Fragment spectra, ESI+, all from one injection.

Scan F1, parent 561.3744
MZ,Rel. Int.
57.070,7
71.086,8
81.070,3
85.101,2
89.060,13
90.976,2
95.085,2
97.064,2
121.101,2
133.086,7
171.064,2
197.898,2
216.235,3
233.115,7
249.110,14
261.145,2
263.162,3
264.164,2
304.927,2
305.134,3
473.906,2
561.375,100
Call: C31H54NaO7+; most likely C31H54O7 as [M+Na]+. No structure assigned. Class: Glycerolipids. Another ion of the same compound would help confirm this. tR 5.4 min.

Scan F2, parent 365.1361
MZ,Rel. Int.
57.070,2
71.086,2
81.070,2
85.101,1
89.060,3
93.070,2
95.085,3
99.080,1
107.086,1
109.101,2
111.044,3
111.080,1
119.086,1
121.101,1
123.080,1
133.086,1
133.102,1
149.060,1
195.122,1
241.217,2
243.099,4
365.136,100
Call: Fragments: 243.099 C13H16NaO3+, 111.044 C6H7O2+, 95.085 C7H11+, 93.070 C7H9+, 71.086 C5H11+, 57.070 C4H9+. C20H22NaO5+; most likely C20H22O5 as [M+Na]+. No structure assigned. tR 4.3 min.

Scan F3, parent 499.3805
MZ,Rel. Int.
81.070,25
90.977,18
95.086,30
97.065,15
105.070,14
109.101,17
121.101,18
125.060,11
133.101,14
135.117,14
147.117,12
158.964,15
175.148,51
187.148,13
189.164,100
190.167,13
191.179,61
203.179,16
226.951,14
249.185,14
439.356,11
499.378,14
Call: Fragments: 191.179 C14H23+, 189.164 C14H21+, 175.148 C13H19+, 95.086 C7H11+. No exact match. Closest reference: Katonic acid methyl ester, COC(=O)C1(C)CCC2(C)CCC3(C)C(=CCC4C5(C)CCC(O)C(C)(C)C5CCC43C)C2C1 ([M+H-H2O]+ 453.3727), shifted by +46.0055 (+CH2O2). That gives C32H51O4+. The formula is firmer than the structure. tR 5.2 min.

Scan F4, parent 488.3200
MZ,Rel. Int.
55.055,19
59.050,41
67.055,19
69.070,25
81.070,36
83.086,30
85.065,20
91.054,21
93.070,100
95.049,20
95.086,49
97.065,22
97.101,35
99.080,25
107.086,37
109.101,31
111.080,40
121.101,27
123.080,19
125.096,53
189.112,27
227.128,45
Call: Fragment formulas: 227.128 C12H19O4+, 95.086 C7H11+, 93.070 C7H9+. Level 4: C25H42O8 | [M+NH4]+. tR 4.0 min.

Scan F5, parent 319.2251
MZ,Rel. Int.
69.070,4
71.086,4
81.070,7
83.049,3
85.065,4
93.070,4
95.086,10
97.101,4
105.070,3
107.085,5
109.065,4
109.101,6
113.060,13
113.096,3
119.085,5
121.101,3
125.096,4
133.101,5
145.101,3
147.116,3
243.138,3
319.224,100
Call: Main product ions: 133.101 C10H13+, 119.085 C9H11+, 109.101 C8H13+, 107.085 C8H11+, 95.086 C7H11+, 81.070 C6H9+. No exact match. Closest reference: FA 18:3;O2 ([M+H-H2O]+ 293.2111), shifted by +26.0157 (+C2H2). Ion formula C20H31O3+. The link is tentative. tR 4.1 min.

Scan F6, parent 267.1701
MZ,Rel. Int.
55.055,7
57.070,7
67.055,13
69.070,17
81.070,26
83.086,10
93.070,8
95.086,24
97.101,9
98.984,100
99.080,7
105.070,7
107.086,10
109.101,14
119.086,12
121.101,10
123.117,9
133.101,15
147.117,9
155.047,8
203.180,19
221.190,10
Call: Peaks explained: 98.984 H4O4P+, 81.070 C6H9+. C12H28O4P+; most likely C12H27O4P as [M+H]+. No structure assigned. tR 4.1 min.
Chance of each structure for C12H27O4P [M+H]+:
Tributyl phosphate, CCCCOP(=O)(OCCCC)OCCCC (0.06)
Triisobutyl phosphate, CC(C)COP(=O)(OCC(C)C)OCC(C)C (0.04)
something else (0.90)

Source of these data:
Organism: Homo sapiens
Mass spectrometer: Q Exactive
Run details: extract: ethanol-water (9:1); method: C18 reverse phase, positive ESI, Q Exactive; time: day 3; material: oral cavity swab
Repository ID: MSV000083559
